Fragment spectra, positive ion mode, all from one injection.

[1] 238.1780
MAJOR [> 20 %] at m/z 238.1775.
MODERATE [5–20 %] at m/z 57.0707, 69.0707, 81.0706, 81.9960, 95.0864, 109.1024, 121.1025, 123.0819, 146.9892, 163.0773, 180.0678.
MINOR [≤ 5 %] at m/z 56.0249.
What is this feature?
Ion formula C12H25NNaO2+; adduct and structure open. Another ion of the same compound would help confirm this. Estimated probability 0.98. RT 2.5 min.
Peak assignments: 57.0707 = C4H9+; 69.0707 = C5H9+; 81.0706 = C6H9+; 95.0864 = C7H11+; 109.1024 = C8H13+; 238.1775 = precursor

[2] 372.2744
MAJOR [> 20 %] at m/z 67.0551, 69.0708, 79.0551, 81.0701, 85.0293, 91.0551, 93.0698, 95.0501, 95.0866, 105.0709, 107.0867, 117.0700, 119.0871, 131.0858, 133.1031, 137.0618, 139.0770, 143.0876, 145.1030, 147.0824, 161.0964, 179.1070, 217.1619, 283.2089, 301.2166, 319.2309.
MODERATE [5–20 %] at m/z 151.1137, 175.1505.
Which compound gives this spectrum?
Likely formula C20H34O5 ([M+NH4]+, ion C20H38NO5+). Estimated probability 0.96. RT 2.8 min.
Peak assignments: 67.0551 = C5H7+; 69.0708 = C5H9+; 79.0551 = C6H7+; 81.0701 = C6H9+; 85.0293 = C4H5O2+; 91.0551 = C7H7+; 93.0698 = C7H9+; 95.0501 = C6H7O+; 95.0866 = C7H11+; 105.0709 = C8H9+; 107.0867 = C8H11+; 117.0700 = C9H9+; 131.0858 = C10H11+; 161.0964 = C11H13O+; 179.1070 = C11H15O2+; 301.2166 = C20H29O2+ loss of H9NO3

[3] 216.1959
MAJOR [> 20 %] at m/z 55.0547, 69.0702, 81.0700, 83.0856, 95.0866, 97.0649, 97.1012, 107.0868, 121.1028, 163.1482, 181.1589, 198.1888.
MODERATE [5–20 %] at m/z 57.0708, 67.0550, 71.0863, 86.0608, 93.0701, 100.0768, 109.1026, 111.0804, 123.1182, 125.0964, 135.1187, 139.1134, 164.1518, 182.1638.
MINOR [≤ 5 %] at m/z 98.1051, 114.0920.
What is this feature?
Ion formula C12H26NO2+; adduct and structure open. Likely class: Fatty Acyls. Estimated probability 1.00. RT 2.5 min.
Peak assignments: 55.0547 = C4H7+; 57.0708 = C4H9+; 67.0550 = C5H7+; 69.0702 = C5H9+; 71.0863 = C5H11+; 81.0700 = C6H9+; 83.0856 = C6H11+; 86.0608 = C4H8NO+; 93.0701 = C7H9+; 95.0866 = C7H11+; 97.0649 = C6H9O+; 97.1012 = C7H13+; 100.0768 = C5H10NO+; 111.0804 = C7H11O+; 114.0920 = C6H12NO+; 163.1482 = C12H19+ loss of 2 H2O + NH3; 181.1589 = C12H21O+ loss of H2O + NH3

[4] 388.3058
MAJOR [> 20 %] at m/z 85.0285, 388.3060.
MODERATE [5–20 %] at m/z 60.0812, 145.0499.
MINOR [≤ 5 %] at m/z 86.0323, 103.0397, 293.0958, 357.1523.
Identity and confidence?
Lipid: CAR 14:0;O (C21H41NO5, [M+H]+). RT 2.9 min.
Peak assignments: 60.0812 = C3H10N+; 85.0285 = C4H5O2+; 145.0499 = C6H9O4+; 388.3060 = precursor

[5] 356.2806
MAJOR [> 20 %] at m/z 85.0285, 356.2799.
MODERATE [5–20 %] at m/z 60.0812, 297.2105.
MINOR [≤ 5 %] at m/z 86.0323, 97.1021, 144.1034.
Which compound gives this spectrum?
Ion formula C20H38NO4+; adduct and structure open. Likely class: Fatty Acyls. Estimated probability 1.00. RT 3.0 min.
Peak assignments: 60.0812 = C3H10N+; 85.0285 = C4H5O2+; 356.2799 = precursor

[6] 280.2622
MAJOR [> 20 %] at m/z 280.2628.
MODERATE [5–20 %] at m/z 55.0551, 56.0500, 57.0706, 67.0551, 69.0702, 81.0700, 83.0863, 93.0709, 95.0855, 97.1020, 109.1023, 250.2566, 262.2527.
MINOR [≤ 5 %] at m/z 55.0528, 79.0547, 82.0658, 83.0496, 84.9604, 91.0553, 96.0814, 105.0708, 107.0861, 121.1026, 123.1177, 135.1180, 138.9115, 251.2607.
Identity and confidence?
Ion formula C18H34NO+; adduct and structure open. Estimated probability 0.99. RT 3.0 min.
Peak assignments: 55.0551 = C4H7+; 56.0500 = C3H6N+; 57.0706 = C4H9+; 67.0551 = C5H7+; 69.0702 = C5H9+; 79.0547 = C6H7+; 81.0700 = C6H9+; 82.0658 = C5H8N+; 83.0496 = C5H7O+; 83.0863 = C6H11+; 91.0553 = C7H7+; 93.0709 = C7H9+; 95.0855 = C7H11+; 96.0814 = C6H10N+; 97.1020 = C7H13+; 105.0708 = C8H9+; 107.0861 = C8H11+; 109.1023 = C8H13+; 123.1177 = C9H15+; 135.1180 = C10H15+; 262.2527 = C18H32N+ loss of H2O; 280.2628 = precursor

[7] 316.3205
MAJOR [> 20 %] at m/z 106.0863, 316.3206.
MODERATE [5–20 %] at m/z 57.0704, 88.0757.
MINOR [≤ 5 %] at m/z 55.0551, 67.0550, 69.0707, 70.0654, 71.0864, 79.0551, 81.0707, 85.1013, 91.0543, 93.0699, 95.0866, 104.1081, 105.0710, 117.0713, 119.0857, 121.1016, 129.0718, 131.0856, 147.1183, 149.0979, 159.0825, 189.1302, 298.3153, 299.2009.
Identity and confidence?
Ion formula C19H42NO2+; adduct and structure open. Estimated probability 1.00. RT 3.3 min.
Peak assignments: 57.0704 = C4H9+; 67.0550 = C5H7+; 69.0707 = C5H9+; 71.0864 = C5H11+; 79.0551 = C6H7+; 81.0707 = C6H9+; 85.1013 = C6H13+; 93.0699 = C7H9+; 95.0866 = C7H11+; 121.1016 = C9H13+; 316.3206 = precursor

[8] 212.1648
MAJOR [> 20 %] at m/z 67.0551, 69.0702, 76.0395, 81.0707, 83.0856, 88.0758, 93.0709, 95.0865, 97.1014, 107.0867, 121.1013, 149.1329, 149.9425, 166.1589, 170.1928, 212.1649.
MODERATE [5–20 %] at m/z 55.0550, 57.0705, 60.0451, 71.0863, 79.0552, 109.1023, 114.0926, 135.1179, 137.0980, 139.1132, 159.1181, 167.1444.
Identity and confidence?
Ion formula C12H22NO2+; adduct and structure open. Estimated probability 0.99. RT 2.4 min.
Possible structures for C12H21NO2 [M+H]+ (probability): azacyclotridecane-2,13-dione, O=C1CCCCCCCCCCC(=O)N1 10%; something else 90%
Peak assignments: 55.0550 = C4H7+; 57.0705 = C4H9+; 60.0451 = C2H6NO+; 67.0551 = C5H7+; 69.0702 = C5H9+; 71.0863 = C5H11+; 76.0395 = C2H6NO2+; 79.0552 = C6H7+; 81.0707 = C6H9+; 83.0856 = C6H11+; 88.0758 = C4H10NO+; 93.0709 = C7H9+; 95.0865 = C7H11+; 97.1014 = C7H13+; 107.0867 = C8H11+; 109.1023 = C8H13+; 121.1013 = C9H13+ loss of C3H9NO2; 135.1179 = C10H15+ loss of C2H7NO2; 149.1329 = C11H17+ loss of CH5NO2; 159.1181 = C12H15+ loss of 2 H2O + NH3; 166.1589 = C11H20N+ loss of CH2O2; 212.1649 = precursor

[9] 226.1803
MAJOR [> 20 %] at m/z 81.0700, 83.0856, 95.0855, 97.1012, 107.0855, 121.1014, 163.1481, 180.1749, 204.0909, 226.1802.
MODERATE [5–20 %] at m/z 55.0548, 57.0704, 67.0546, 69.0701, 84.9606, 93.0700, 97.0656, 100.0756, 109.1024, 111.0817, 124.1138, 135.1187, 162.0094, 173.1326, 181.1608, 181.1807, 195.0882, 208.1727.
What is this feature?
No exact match. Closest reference: FA 13:1;O2 ([M+H-H2O]+ 227.1642), shifted by -0.9840 (+HN -O). Ion formula C13H24NO2+. The scaffold is a hypothesis. RT 2.6 min.
Peak assignments: 55.0548 = C4H7+; 57.0704 = C4H9+; 67.0546 = C5H7+; 69.0701 = C5H9+; 81.0700 = C6H9+; 83.0856 = C6H11+; 93.0700 = C7H9+; 95.0855 = C7H11+; 97.0656 = C6H9O+; 97.1012 = C7H13+; 100.0756 = C5H10NO+; 107.0855 = C8H11+; 121.1014 = C9H13+; 163.1481 = C12H19+ loss of CH5NO2; 180.1749 = C12H22N+ loss of CH2O2; 226.1802 = precursor

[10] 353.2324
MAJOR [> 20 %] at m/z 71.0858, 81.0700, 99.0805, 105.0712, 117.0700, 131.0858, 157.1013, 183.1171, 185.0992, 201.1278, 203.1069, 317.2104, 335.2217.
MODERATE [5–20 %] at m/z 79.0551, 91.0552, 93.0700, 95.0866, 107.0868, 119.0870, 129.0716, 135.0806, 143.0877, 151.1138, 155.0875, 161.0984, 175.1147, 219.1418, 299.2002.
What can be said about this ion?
Likely formula C20H32O5 ([M+H]+, ion C20H33O5+). Estimated probability 0.82. RT 2.5 min.
Possible structures for C20H32O5 [M+H]+ (probability): 13,14-dihydro-15-keto Prostaglandin E2, CCCCCC(=O)CCC1C(O)CC(=O)C1CC=CCCCC(=O)O 30%; something else 70%
Peak assignments: 71.0858 = C5H11+; 79.0551 = C6H7+; 81.0700 = C6H9+; 91.0552 = C7H7+; 93.0700 = C7H9+; 95.0866 = C7H11+; 99.0805 = C6H11O+; 117.0700 = C9H9+; 131.0858 = C10H11+; 135.0806 = C9H11O+; 157.1013 = C12H13+; 183.1171 = C14H15+; 299.2002 = C20H27O2+ loss of 3 H2O; 317.2104 = C20H29O3+ loss of 2 H2O; 335.2217 = C20H31O4+ loss of H2O

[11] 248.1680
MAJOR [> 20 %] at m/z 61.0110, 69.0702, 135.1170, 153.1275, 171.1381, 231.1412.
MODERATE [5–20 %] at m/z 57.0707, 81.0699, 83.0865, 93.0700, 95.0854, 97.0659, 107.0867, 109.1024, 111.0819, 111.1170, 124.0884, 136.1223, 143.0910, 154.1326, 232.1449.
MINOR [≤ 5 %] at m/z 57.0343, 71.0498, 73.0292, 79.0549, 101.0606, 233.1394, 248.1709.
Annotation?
Ion formula C12H26NO2S+; adduct and structure open. Estimated probability 0.98. RT 2.4 min.
Peak assignments: 57.0707 = C4H9+; 61.0110 = C2H5S+; 69.0702 = C5H9+; 81.0699 = C6H9+; 83.0865 = C6H11+; 93.0700 = C7H9+; 95.0854 = C7H11+; 97.0659 = C6H9O+; 107.0867 = C8H11+; 111.1170 = C8H15+; 135.1170 = C10H15+; 153.1275 = C10H17O+ loss of C2H9NOS; 171.1381 = C10H19O2+ loss of C2H7NS; 231.1412 = C12H23O2S+ loss of NH3; 248.1709 = precursor

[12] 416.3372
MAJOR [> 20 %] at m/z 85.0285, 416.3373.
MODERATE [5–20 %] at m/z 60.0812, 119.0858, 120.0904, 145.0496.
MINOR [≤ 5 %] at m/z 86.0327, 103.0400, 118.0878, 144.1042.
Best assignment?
Lipid: CAR 16:0;O (C23H45NO5, [M+H]+). The places of the oxygens and of any double bond are not determined. RT 3.3 min.
Peak assignments: 60.0812 = C3H10N+; 85.0285 = C4H5O2+; 119.0858 = C9H11+; 145.0496 = C6H9O4+; 416.3373 = precursor

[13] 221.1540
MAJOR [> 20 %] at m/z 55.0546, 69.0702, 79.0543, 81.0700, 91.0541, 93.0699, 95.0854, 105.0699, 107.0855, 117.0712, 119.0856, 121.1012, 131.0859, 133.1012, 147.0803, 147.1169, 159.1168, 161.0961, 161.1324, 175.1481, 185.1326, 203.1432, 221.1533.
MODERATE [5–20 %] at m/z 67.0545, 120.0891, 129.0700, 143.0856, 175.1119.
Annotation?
Ion formula C14H21O2+; adduct and structure open. Estimated probability 1.00. RT 3.7 min.
Peak assignments: 55.0546 = C4H7+; 67.0545 = C5H7+; 69.0702 = C5H9+; 79.0543 = C6H7+; 81.0700 = C6H9+; 91.0541 = C7H7+; 93.0699 = C7H9+; 95.0854 = C7H11+; 105.0699 = C8H9+; 107.0855 = C8H11+; 119.0856 = C9H11+; 121.1012 = C9H13+; 131.0859 = C10H11+ loss of C4H10O2; 133.1012 = C10H13+ loss of C4H8O2; 143.0856 = C11H11+ loss of C3H10O2; 147.0803 = C10H11O+ loss of C4H10O; 147.1169 = C11H15+ loss of C3H6O2; 159.1168 = C12H15+ loss of C2H6O2; 161.0961 = C11H13O+ loss of C3H8O; 161.1324 = C12H17+ loss of C2H4O2; 175.1119 = C12H15O+ loss of C2H6O; 175.1481 = C13H19+ loss of CH2O2; 185.1326 = C14H17+ loss of 2 H2O; 203.1432 = C14H19O+ loss of H2O; 221.1533 = precursor

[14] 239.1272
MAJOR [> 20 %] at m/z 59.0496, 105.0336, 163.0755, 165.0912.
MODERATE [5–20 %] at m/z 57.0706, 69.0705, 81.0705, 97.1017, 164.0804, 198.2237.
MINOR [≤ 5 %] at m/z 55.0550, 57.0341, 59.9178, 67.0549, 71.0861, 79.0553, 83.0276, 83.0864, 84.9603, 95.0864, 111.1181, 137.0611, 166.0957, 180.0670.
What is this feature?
Likely formula C13H18O4 ([M+H]+, ion C13H19O4+). Likely class: Benzene and substituted derivatives. Estimated probability 0.92. RT 2.6 min.
Peak assignments: 57.0706 = C4H9+; 59.0496 = C3H7O+; 69.0705 = C5H9+; 81.0705 = C6H9+; 95.0864 = C7H11+; 97.1017 = C7H13+; 105.0336 = C7H5O+; 163.0755 = C10H11O2+ loss of C3H8O2; 165.0912 = C10H13O2+ loss of C3H6O2

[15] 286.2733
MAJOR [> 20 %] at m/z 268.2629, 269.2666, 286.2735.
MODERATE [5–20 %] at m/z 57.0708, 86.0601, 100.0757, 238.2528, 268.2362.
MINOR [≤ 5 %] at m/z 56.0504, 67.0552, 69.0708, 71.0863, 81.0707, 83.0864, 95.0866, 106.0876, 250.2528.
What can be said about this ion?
Level 3: related to the [M+H]+ ion of 1-desoxymethylsphinganine (m17:0), CCCCCCCCCCCCCCCC(O)CN, with +O -H2 (+13.9793 Da). So [M+H]+ of C17H35NO2. The formula is firmer than the structure. RT 3.0 min.
Peak assignments: 69.0708 = C5H9+; 71.0863 = C5H11+; 83.0864 = C6H11+; 268.2629 = C17H34NO+ loss of H2O; 286.2735 = precursor

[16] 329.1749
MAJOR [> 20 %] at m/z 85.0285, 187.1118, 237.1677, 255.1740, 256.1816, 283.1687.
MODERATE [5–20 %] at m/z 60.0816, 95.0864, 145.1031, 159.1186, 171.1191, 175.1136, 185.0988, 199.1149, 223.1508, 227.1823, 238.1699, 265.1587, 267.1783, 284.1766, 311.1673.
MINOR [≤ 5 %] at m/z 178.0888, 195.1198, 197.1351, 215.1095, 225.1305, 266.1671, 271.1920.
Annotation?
Ion formula C20H25O4+; adduct and structure open. Estimated probability 0.99. RT 2.8 min.
Peak assignments: 85.0285 = C4H5O2+; 95.0864 = C7H11+; 187.1118 = C13H15O+; 255.1740 = C18H23O+ loss of C2H2O3; 256.1816 = C18H24O+•; 265.1587 = C19H21O+ loss of CH2O2 + H2O; 283.1687 = C19H23O2+ loss of CH2O2; 284.1766 = C19H24O2+•

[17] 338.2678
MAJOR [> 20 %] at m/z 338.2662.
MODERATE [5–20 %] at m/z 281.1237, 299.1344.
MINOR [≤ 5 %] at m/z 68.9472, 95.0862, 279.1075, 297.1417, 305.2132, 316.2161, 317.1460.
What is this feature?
Unassigned. RT 3.1 min.

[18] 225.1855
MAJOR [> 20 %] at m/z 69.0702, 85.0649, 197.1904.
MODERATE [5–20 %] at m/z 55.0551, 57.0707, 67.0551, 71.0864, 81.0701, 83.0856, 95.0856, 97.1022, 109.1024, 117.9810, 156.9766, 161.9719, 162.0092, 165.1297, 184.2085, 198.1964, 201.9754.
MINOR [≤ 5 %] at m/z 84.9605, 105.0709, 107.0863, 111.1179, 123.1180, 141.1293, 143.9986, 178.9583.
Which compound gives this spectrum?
Ion formula C14H25O2+; adduct and structure open. Likely class: Fatty Acyls. Estimated probability 1.00. RT 3.6 min.
Peak assignments: 55.0551 = C4H7+; 57.0707 = C4H9+; 67.0551 = C5H7+; 69.0702 = C5H9+; 71.0864 = C5H11+; 81.0701 = C6H9+; 83.0856 = C6H11+; 85.0649 = C5H9O+; 95.0856 = C7H11+; 97.1022 = C7H13+; 105.0709 = C8H9+; 107.0863 = C8H11+; 109.1024 = C8H13+; 111.1179 = C8H15+; 197.1904 = C13H25O+ loss of CO

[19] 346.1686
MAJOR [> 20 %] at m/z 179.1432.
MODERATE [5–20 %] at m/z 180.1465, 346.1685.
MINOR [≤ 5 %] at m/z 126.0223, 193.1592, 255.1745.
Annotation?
Ion formula C16H28NO5S+; adduct and structure open. Estimated probability 0.92. RT 2.8 min.
Peak assignments: 179.1432 = C12H19O+; 346.1685 = precursor

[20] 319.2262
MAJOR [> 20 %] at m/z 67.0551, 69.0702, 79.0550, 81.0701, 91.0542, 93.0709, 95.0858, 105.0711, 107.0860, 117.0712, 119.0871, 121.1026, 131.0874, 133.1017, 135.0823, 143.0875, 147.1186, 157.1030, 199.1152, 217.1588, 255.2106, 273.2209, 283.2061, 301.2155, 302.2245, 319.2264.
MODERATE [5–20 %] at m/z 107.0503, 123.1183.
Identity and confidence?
Ion formula C20H31O3+; adduct and structure open. Estimated probability 1.00. RT 2.8 min.
Peak assignments: 67.0551 = C5H7+; 69.0702 = C5H9+; 79.0550 = C6H7+; 81.0701 = C6H9+; 91.0542 = C7H7+; 93.0709 = C7H9+; 95.0858 = C7H11+; 107.0503 = C7H7O+; 107.0860 = C8H11+; 133.1017 = C10H13+; 217.1588 = C15H21O+; 255.2106 = C19H27+ loss of CH2O2 + H2O; 273.2209 = C19H29O+ loss of CH2O2; 283.2061 = C20H27O+ loss of 2 H2O; 301.2155 = C20H29O2+ loss of H2O; 302.2245 = C20H30O2+•; 319.2264 = precursor

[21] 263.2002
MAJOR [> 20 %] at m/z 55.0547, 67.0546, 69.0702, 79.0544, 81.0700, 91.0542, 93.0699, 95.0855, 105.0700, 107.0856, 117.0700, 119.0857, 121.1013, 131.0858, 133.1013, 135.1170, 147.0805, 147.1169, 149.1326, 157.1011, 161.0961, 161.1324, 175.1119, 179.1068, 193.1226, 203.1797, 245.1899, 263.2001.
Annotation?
Ion formula C17H27O2+; adduct and structure open. Estimated probability 1.00. RT 3.4 min.
Peak assignments: 55.0547 = C4H7+; 67.0546 = C5H7+; 69.0702 = C5H9+; 79.0544 = C6H7+; 81.0700 = C6H9+; 91.0542 = C7H7+; 93.0699 = C7H9+; 95.0855 = C7H11+; 105.0700 = C8H9+; 107.0856 = C8H11+; 117.0700 = C9H9+; 119.0857 = C9H11+; 121.1013 = C9H13+; 131.0858 = C10H11+; 133.1013 = C10H13+; 135.1170 = C10H15+; 147.0805 = C10H11O+; 147.1169 = C11H15+; 149.1326 = C11H17+; 161.0961 = C11H13O+; 161.1324 = C12H17+; 175.1119 = C12H15O+ loss of C5H12O; 179.1068 = C11H15O2+ loss of C6H12; 193.1226 = C12H17O2+ loss of C5H10; 203.1797 = C15H23+ loss of C2H4O2; 245.1899 = C17H25O+ loss of H2O; 263.2001 = precursor

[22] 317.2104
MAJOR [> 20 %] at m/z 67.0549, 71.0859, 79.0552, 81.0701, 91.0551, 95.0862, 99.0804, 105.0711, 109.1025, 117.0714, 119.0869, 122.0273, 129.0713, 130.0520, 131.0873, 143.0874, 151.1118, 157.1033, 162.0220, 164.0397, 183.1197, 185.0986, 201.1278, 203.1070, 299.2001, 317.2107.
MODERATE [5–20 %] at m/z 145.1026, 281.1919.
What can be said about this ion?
Ion formula C20H29O3+; adduct and structure open. Possibly formed in the source. Estimated probability 1.00. RT 2.5 min.
Peak assignments: 67.0549 = C5H7+; 71.0859 = C5H11+; 79.0552 = C6H7+; 81.0701 = C6H9+; 91.0551 = C7H7+; 95.0862 = C7H11+; 99.0804 = C6H11O+; 105.0711 = C8H9+; 151.1118 = C10H15O+; 201.1278 = C14H17O+; 203.1070 = C13H15O2+; 281.1919 = C20H25O+ loss of 2 H2O; 299.2001 = C20H27O2+ loss of H2O; 317.2107 = precursor

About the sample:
Species: Mus musculus
Instrument: Q-Exactive
Preparation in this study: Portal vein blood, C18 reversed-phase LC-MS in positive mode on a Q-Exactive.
Run details: material: portal vein blood; treatment: air (control); method: C18 reversed-phase, positive mode, Q-Exactive; latitude and longitude as deposited: 32.84 N, 117.26 W; genotype: LDLR knockout; medium: high-fat diet; time: 4 weeks
Data set: Mouse Blood Metabolites
